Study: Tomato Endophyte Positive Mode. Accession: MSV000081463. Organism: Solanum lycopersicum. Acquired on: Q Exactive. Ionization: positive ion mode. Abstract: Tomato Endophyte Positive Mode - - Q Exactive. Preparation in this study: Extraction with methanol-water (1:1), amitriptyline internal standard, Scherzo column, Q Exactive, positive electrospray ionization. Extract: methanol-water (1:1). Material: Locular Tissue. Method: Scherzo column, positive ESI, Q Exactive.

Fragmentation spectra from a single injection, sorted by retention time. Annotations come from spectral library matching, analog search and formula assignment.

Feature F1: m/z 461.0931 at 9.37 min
71.050 (7, C4H7O+), 81.034 (49, C5H5O+), 83.049 (6, C5H7O+), 85.029 (67, C4H5O2+), 87.008 (14, C3H3O3+), 97.029 (15, C5H5O2+), 99.044 (20, C5H7O2+), 105.018 (5, C3H5O4+), 109.029 (49, C6H5O2+), 111.044 (6, C6H7O2+), 123.044 (4, C7H7O2+), 127.039 (100, C6H7O3+), 129.018 (4), 145.050 (4, C6H9O4+), 151.039 (5, C8H7O3+), 171.029 (9, C7H7O5+), 187.060 (4), 189.040 (15, C7H9O6+), 213.040 (13, C9H9O6+), 213.073 (8), 231.050 (4, C9H11O7+), 339.072 (4, C15H15O9+)
-> Best ion formula, uncertain: C18H21O14+.

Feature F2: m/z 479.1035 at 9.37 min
71.050 (6, C4H7O+), 81.034 (47, C5H5O+), 83.049 (8, C5H7O+), 85.029 (50, C4H5O2+), 87.008 (14, C3H3O3+), 97.029 (13, C5H5O2+), 99.044 (19, C5H7O2+), 105.018 (6, C3H5O4+), 109.029 (49, C6H5O2+), 111.044 (6, C6H7O2+), 127.039 (100, C6H7O3+), 129.018 (4, C5H5O4+), 145.050 (5, C6H9O4+), 169.049 (6, C8H9O4+), 171.029 (4, C7H7O5+), 187.061 (4, C8H11O5+), 189.040 (8, C7H9O6+), 213.040 (11, C9H9O6+), 231.050 (10, C9H11O7+), 273.061 (6, C11H13O8+), 307.106 (5), 461.093 (13, C18H21O14+ (H2O lost))
-> Best ion formula, uncertain: C18H23O15+.

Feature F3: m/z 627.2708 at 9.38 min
93.070 (4, C7H9+), 117.034 (5, C8H5O+), 121.065 (37, C8H9O+), 145.029 (35, C9H5O2+), 147.044 (8, C9H7O2+), 163.040 (3), 177.055 (100, C10H9O3+), 193.050 (4), 314.138 (75, C18H20NO4+)
-> The ion is C36H39N2O8+. Likely class: Phenols.

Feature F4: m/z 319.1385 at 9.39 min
71.049 (12, C4H7O+), 71.086 (6, C5H11+), 81.034 (67, C5H5O+), 85.029 (42, C4H5O2+), 87.008 (20, C3H3O3+), 97.029 (10, C5H5O2+), 99.044 (24, C5H7O2+), 105.018 (6, C3H5O4+), 109.029 (68, C6H5O2+), 127.039 (100, C6H7O3+), 163.039 (3), 213.040 (4), 231.050 (9, C9H11O7+ (C5H12O lost))
-> The ion is C14H23O8+.

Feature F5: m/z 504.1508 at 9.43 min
84.045 (5, C4H6NO+), 130.050 (3), 148.061 (8, C5H10NO4+), 163.039 (4, C9H7O3+), 177.019 (3), 191.034 (100, C10H7O4+), 195.029 (14, C9H7O5+), 209.045 (5, C10H9O5+), 219.029 (22, C11H7O5+), 237.040 (68, C11H9O6+), 311.091 (13, C18H15O5+), 339.087 (4), 357.098 (15, C19H17O7+)
-> The ion is C24H26NO11+.

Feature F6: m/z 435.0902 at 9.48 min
81.070 (3, C6H9+), 85.029 (3, C4H5O2+), 86.097 (4), 93.070 (2), 146.118 (2), 147.044 (4, C9H7O2+), 153.018 (4, C7H5O4+), 187.037 (16, C9H8NaO3+), 227.053 (7, C8H12NaO6+), 271.043 (10, C9H12NaO8+), 273.076 (8, C15H13O5+), 349.090 (19, C15H18NaO8+ (C3H2O3 lost)), 391.101 (65, C17H20NaO9+ (CO2 lost)), 435.091 (100, C18H20NaO11+ (precursor))
-> C18H20NaO11+; most likely C18H20O11 as [M+Na]+. No structure assigned.
Ranked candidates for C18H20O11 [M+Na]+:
- O=C(O)C=Cc1ccc(OC2OC(COC(=O)CC(=O)O)C(O)C(O)C2O)cc1 (in silico): 5%
- O=C(O)CC(=O)OCC1OC(OC(=O)C=Cc2ccc(O)cc2)C(O)C(O)C1O (in silico): 5%
- other: 90%

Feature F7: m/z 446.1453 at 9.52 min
163.039 (5, C9H7O3+), 179.034 (100, C9H7O4+), 197.045 (17, C9H9O5+), 299.091 (52, C17H15O5+)
-> Best ion formula, uncertain: C22H24NO9+.

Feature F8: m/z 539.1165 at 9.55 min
81.070 (6), 86.097 (5), 109.101 (3), 121.065 (3), 135.044 (6), 145.029 (6), 147.044 (3), 153.018 (4), 163.039 (38, C9H7O3+), 171.029 (4), 179.032 (4, C7H8NaO4+), 185.021 (13, C9H6NaO3+), 192.079 (5), 197.042 (5, C7H10NaO5+), 215.053 (12, C7H12NaO6+), 290.074 (4), 291.121 (5), 359.075 (12, C16H16NaO8+), 377.085 (100, C16H18NaO9+), 521.106 (5, C25H22NaO11+ (H2O lost)), 539.117 (80, C25H24NaO12+ (precursor))
-> Level 3: C25H24O12 | [M+Na]+ | Isochlorogenic acid A or isomer | O=C(C=Cc1ccc(O)c(O)c1)OC1CC(O)(C(=O)O)CC(OC(=O)C=Cc2ccc(O)c(O)c2)C1O

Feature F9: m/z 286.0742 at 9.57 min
85.029 (4, C4H5O2+), 87.027 (22, C4H7S+), 133.032 (100, C5H9O2S+), 153.042 (4), 166.050 (6, C8H8NO3+), 174.055 (21, C10H8NO2+), 183.029 (4, C8H7O5+), 184.032 (4), 192.066 (27, C10H10NO3+ (C2H6O2S lost)), 240.069 (26, C11H14NO3S+ (CH2O2 lost)), 268.064 (16, C12H14NO4S+ (H2O lost)), 286.071 (5)
-> C12H16NO5S+; most likely C12H15NO5S as [M+H]+. No structure assigned.
Ranked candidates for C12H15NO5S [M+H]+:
- CSCCC(Nc1cc(C(=O)O)ccc1O)C(=O)O (in silico): 17%
- CSCCC(Nc1c(O)cccc1C(=O)O)C(=O)O (in silico): 3%
- other: 80%

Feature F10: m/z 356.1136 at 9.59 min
109.029 (4, C6H5O2+), 147.044 (6, C9H7O2+), 163.039 (7, C9H7O3+), 191.034 (100, C10H7O4+), 195.029 (13, C9H7O5+), 209.045 (4, C10H9O5+), 219.029 (37, C11H7O5+), 236.056 (16, C11H10NO5+), 311.091 (16, C18H15O5+ (CH3NO lost)), 339.087 (8, C19H15O6+ (NH3 lost))
-> The ion is C19H18NO6+. Likely class: Flavonoids.

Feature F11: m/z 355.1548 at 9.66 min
141.018 (4), 163.039 (8, C9H7O3+), 165.019 (37, C8H5O4+), 183.029 (100, C8H7O5+), 191.034 (4), 235.097 (18, C13H15O4+), 285.076 (45, C16H13O5+ (C5H10 lost)), 355.153 (5, C21H23O5+ (precursor))
-> The ion is C21H23O5+.

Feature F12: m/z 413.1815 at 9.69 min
79.055 (26, C6H7+), 81.034 (22, C5H5O+), 81.070 (34, C6H9+), 93.070 (31, C7H9+), 95.013 (16, C5H3O2+), 95.049 (24, C6H7O+), 95.086 (20, C7H11+), 107.049 (32, C7H7O+), 107.086 (16, C8H11+), 121.101 (47, C9H13+), 123.044 (23, C7H7O2+), 131.086 (15, C10H11+), 133.101 (20, C10H13+), 135.044 (69, C8H7O2+), 139.112 (45, C9H15O+), 147.044 (15, C9H7O2+), 151.039 (100, C8H7O3+), 169.050 (47, C8H9O4+), 187.112 (23, C13H15O+), 203.128 (33, C10H19O4+), 237.149 (17, C14H21O3+), 381.155 (17, C19H25O8+ (CH4O lost))
-> C20H29O9+; most likely C20H28O9 as [M+H]+. No structure assigned.

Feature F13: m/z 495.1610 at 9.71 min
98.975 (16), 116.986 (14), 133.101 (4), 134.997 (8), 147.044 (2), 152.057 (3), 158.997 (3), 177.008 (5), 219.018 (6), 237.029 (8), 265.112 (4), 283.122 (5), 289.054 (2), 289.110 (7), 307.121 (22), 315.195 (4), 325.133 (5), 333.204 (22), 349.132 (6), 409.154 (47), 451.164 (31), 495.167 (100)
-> No annotation.

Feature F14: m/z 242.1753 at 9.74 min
70.066 (18, C4H8N+), 81.070 (2, C6H9+), 82.065 (3, C5H8N+), 88.076 (9, C4H10NO+), 91.054 (2, C7H7+), 93.070 (3, C7H9+), 95.086 (3, C7H11+), 96.081 (2, C6H10N+), 98.060 (12, C5H8NO+), 100.076 (3, C5H10NO+), 108.081 (3, C7H10N+), 109.101 (12, C8H13+), 114.055 (6, C5H8NO2+), 119.086 (2, C9H11+), 126.091 (3, C7H12NO+), 137.096 (3, C9H13O+), 154.123 (3, C9H16NO+ (C4H8O2 lost)), 170.027 (5), 206.155 (3, C13H20NO+ (2 H2O lost)), 214.181 (2, C12H24NO2+ (CO lost)), 224.165 (39, C13H22NO2+ (H2O lost)), 242.175 (100, C13H24NO3+ (precursor))
-> The ion is C13H24NO3+.

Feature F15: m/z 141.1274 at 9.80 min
71.050 (62, C4H7O+ (C5H10 lost)), 71.086 (85, C5H11+ (C4H6O lost)), 72.937 (7), 81.070 (26, C6H9+ (C3H8O lost)), 85.065 (3), 90.948 (5), 95.086 (6, C7H11+ (C2H6O lost)), 99.081 (55, C6H11O+ (C3H6 lost)), 113.964 (14), 116.972 (6), 118.968 (12), 123.044 (3), 131.974 (8), 141.128 (100, C9H17O+ (precursor))
-> The ion is C9H17O+.

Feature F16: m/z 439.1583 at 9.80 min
79.055 (2), 81.070 (2), 91.054 (2), 107.086 (5, C8H11+), 109.101 (2, C8H13+), 121.101 (4, C9H13+), 127.040 (2), 133.101 (30, C10H13+), 135.080 (2), 137.096 (16, C9H13O+), 147.117 (1), 149.096 (2, C10H13O+), 149.133 (3, C11H17+), 173.133 (2, C13H17+), 191.105 (3, C10H16NaO2+), 191.143 (11, C13H19O+), 219.100 (2), 289.053 (6, C9H14NaO9+), 353.158 (15, C16H26NaO7+ (C3H2O3 lost)), 377.158 (2), 395.168 (49, C18H28NaO8+ (CO2 lost)), 439.158 (100, C19H28NaO10+ (precursor))
-> C19H28NaO10+; most likely C19H28O10 as [M+Na]+. No structure assigned.

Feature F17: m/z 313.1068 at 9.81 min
165.018 (10, C8H5O4+), 183.029 (11, C8H7O5+), 193.050 (100, C10H9O4+), 211.061 (3), 313.107 (16, C18H17O5+ (precursor))
-> Best ion formula, uncertain: C18H17O5+.

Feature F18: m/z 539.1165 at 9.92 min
95.049 (2), 95.086 (4), 135.044 (5), 145.028 (4), 163.039 (32, C9H7O3+), 177.033 (3), 179.032 (3, C7H8NaO4+), 185.021 (8, C9H6NaO3+), 197.042 (4, C7H10NaO5+), 215.053 (5, C7H12NaO6+), 289.054 (2), 291.122 (3), 291.195 (2), 341.062 (3), 359.074 (17, C16H16NaO8+), 377.085 (54, C16H18NaO9+), 521.105 (3, C25H22NaO11+ (H2O lost)), 539.117 (100, C25H24NaO12+ (precursor))
-> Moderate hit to Isochlorogenic acid A, O=C(C=Cc1ccc(O)c(O)c1)OC1CC(O)(C(=O)O)CC(OC(=O)C=Cc2ccc(O)c(O)c2)C1O; C25H24O12 as [M+Na]+. The formula is firmer than the structure. The isomer 3,4-di-O-caffeoylquinic acid (O=C(C=Cc1ccc(O)c(O)c1)OC1CC(O)(C(=O)O)CC(O)C1OC(=O)C=Cc1ccc(O)c(O)c1) fits about as well.

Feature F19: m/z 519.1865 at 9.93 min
81.034 (14, C5H5O+), 85.029 (10, C4H5O2+), 85.065 (18, C5H9O+), 97.029 (11, C5H5O2+), 109.029 (11, C6H5O2+), 127.039 (16, C6H7O3+), 135.044 (9, C8H7O2+), 145.029 (7, C9H5O2+), 147.044 (20, C9H7O2+), 153.018 (37, C7H5O4+), 163.039 (57, C9H7O3+), 164.043 (30), 165.045 (15), 171.029 (36, C7H7O5+), 195.029 (21, C9H7O5+), 219.029 (5, C11H7O5+), 229.108 (22, C11H17O5+), 261.039 (12, C13H9O6+), 273.076 (100, C15H13O5+), 315.086 (6, C17H15O6+), 381.095 (7), 447.347 (7)
-> C26H31O11+; most likely C26H30O11 as [M+H]+. No structure assigned. Likely class: Flavonoids.
Ranked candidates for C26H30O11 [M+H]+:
- CCC(C)C(=O)OCC1OC(Oc2cc(O)c3c(c2)OC(c2ccc(O)cc2)CC3=O)C(O)C(O)C1O (in silico): 9%
- CC(C)CC(=O)OCC1OC(Oc2cc(O)c3c(c2)OC(c2ccc(O)cc2)CC3=O)C(O)C(O)C1O (in silico): 6%
- other: 85%

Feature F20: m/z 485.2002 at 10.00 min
81.070 (2), 163.039 (2), 237.147 (12, C12H22NaO3+), 381.191 (3, C20H29O7+), 399.200 (19, C18H32NaO8+ (C3H2O3 lost)), 441.210 (60, C20H34NaO9+ (CO2 lost)), 485.200 (100, C21H34NaO11+ (precursor))
-> C21H34NaO11+; most likely C21H34O11 as [M+Na]+. No structure assigned.
